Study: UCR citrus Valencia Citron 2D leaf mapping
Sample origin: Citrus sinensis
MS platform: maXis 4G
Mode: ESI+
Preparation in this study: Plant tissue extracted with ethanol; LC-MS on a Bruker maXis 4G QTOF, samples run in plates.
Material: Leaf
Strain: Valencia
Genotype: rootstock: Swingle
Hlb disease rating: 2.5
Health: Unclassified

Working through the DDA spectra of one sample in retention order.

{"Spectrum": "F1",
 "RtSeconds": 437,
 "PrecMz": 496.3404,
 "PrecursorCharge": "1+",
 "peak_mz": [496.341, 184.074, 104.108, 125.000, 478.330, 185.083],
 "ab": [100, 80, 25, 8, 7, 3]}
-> [M+H]+ of LPC 16:0, C24H50NO7P (rule-based lipid annotation).
Peak assignments: m/z 104.108 C5H14NO+ | m/z 125.000 C2H6O4P+ | m/z 184.074 C5H15NO4P+ | m/z 478.330 C24H49NO6P+ (H2O lost) | m/z 496.341 precursor

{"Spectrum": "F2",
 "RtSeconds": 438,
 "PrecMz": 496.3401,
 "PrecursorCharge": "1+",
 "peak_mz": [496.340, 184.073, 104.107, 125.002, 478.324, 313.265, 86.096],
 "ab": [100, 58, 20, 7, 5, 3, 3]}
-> lysophosphatidylcholine; LPC 16:0; C24H50NO7P; [M+H]+.
Peak assignments: m/z 86.096 C5H12N+ | m/z 104.107 C5H14NO+ | m/z 184.073 C5H15NO4P+ | m/z 496.340 precursor

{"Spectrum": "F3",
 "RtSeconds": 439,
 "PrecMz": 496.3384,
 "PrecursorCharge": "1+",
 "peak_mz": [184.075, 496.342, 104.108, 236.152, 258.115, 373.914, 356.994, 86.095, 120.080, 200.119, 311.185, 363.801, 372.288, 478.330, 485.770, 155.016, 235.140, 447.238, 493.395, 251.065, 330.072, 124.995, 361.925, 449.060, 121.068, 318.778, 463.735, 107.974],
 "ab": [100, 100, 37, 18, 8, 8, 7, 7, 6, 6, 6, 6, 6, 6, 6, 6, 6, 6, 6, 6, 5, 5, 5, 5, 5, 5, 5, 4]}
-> Fragments are those of a lysophosphatidylcholine. Mass fits LPC 16:0, C24H50NO7P, as [M+H]+. The spectrum gives chain length, not branching or attachment site.
Peak assignments: m/z 104.108 C5H14NO+ | m/z 120.080 C8H10N+ | m/z 478.330 C24H49NO6P+ (H2O lost) | m/z 496.342 precursor

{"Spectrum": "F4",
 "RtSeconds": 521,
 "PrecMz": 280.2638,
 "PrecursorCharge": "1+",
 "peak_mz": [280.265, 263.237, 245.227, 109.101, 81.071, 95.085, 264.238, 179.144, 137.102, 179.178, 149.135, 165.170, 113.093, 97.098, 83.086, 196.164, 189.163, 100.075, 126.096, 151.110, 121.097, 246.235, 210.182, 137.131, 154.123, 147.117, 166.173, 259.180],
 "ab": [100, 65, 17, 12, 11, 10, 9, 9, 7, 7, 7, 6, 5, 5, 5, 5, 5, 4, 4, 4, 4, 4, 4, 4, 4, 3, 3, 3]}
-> Composition C18H34NO+; not identified further.
Peak assignments: m/z 83.086 C6H11+ (C12H23NO lost) | m/z 95.085 C7H11+ (C11H23NO lost) | m/z 100.075 C5H10NO+ (C13H24 lost) | m/z 109.101 C8H13+ (C10H21NO lost) | m/z 147.117 C11H15+ (C7H19NO lost) | m/z 154.123 C9H16NO+ (C9H18 lost) | m/z 179.144 C12H19O+ (C6H15N lost) | m/z 245.227 C18H29+ (H2O + NH3 lost) | m/z 263.237 C18H31O+ (NH3 lost) | m/z 280.265 precursor

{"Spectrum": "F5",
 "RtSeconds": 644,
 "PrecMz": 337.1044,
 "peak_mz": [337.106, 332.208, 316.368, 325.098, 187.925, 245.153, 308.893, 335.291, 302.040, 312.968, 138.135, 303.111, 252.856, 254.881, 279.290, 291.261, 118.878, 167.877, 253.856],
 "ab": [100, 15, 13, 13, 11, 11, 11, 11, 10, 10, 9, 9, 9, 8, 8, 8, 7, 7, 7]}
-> Unassigned.

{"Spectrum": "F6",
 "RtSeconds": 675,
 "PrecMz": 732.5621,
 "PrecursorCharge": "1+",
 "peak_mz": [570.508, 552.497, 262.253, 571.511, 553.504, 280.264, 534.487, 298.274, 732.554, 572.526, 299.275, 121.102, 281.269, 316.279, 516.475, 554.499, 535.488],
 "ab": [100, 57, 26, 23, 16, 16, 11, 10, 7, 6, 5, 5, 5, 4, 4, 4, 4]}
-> C40H78NO10+; most likely C40H77NO10 as [M+H]+. No structure assigned. Class: Sphingolipids.
Peak assignments: m/z 121.102 C9H13+ | m/z 262.253 C18H32N+ | m/z 280.264 C18H34NO+ | m/z 298.274 C18H36NO2+ | m/z 299.275 C22H35+ | m/z 534.487 C34H64NO3+ (C6H14O7 lost) | m/z 570.508 C34H68NO5+ (C6H10O5 lost) | m/z 572.526 C34H70NO5+ (C6H8O5 lost)

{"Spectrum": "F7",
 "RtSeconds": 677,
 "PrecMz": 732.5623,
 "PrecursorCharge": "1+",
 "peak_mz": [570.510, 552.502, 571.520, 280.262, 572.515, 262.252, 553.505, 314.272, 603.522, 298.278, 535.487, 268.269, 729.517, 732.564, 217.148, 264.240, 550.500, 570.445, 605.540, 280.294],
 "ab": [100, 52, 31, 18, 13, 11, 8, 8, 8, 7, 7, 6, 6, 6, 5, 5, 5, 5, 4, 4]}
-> C40H78NO10+; most likely C40H77NO10 as [M+H]+. No structure assigned. Class: Sphingolipids.
Peak assignments: m/z 262.252 C18H32N+ | m/z 535.487 C38H63O+ (C2H15NO9 lost) | m/z 550.500 C38H64NO+ (C2H14O9 lost) | m/z 570.510 C34H68NO5+ (C6H10O5 lost) | m/z 603.522 C35H71O7+ (C5H7NO3 lost) | m/z 732.564 precursor

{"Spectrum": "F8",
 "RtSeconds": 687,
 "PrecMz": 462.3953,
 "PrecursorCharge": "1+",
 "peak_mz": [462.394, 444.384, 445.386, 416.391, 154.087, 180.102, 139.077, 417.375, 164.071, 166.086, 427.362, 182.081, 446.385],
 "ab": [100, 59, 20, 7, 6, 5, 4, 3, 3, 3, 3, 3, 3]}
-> Composition C29H52NO3+; not identified further.
Peak assignments: m/z 154.087 C8H12NO2+ | m/z 164.071 C9H10NO2+ | m/z 166.086 C9H12NO2+ | m/z 180.102 C10H14NO2+ | m/z 182.081 C9H12NO3+ | m/z 416.391 C28H50NO+ (CH2O2 lost) | m/z 417.375 C28H49O2+ (CH3NO lost) | m/z 444.384 C29H50NO2+ (H2O lost) | m/z 462.394 precursor

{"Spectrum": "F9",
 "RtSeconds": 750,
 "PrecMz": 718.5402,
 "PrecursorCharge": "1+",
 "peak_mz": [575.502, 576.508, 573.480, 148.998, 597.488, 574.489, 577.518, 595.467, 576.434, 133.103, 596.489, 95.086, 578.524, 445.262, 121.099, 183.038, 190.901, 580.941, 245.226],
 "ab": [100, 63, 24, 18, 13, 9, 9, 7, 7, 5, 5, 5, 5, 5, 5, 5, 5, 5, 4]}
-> Composition C39H77NO8P+; not identified further. Class: Glycerophospholipids.
Peak assignments: m/z 95.086 C7H11+ | m/z 245.226 C18H29+ | m/z 575.502 C37H67O4+ (C2H10NO4P lost) | m/z 577.518 C37H69O4+ (C2H8NO4P lost) | m/z 597.488 C32H70O7P+ (C7H7NO lost)

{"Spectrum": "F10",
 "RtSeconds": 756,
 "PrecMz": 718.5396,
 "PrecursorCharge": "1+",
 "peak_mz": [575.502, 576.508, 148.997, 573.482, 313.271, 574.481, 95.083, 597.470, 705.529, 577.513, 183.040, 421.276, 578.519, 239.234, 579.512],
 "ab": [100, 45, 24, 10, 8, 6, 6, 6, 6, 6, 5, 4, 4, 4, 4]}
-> Composition C39H77NO8P+; not identified further. Class: Glycerophospholipids.
Peak assignments: m/z 575.502 C37H67O4+ (C2H10NO4P lost) | m/z 579.512 C33H72O5P+ (C6H5NO3 lost)

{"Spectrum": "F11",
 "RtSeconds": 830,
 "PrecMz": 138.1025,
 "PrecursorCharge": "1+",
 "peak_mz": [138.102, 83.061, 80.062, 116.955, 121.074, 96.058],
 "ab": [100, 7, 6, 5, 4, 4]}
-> C7H12N3+; most likely C7H11N3 as [M+H]+. No structure assigned.
Peak assignments: m/z 83.061 C4H7N2+ (C3H5N lost) | m/z 138.102 precursor
Chance of each structure for C7H11N3 [M+H]+: 0.35 Isaxonine, CC(C)Nc1ncccn1 | 0.03 2-ethyl-6-methylpyrimidin-4-amine, CCc1nc(C)cc(N)n1 | 0.62 other
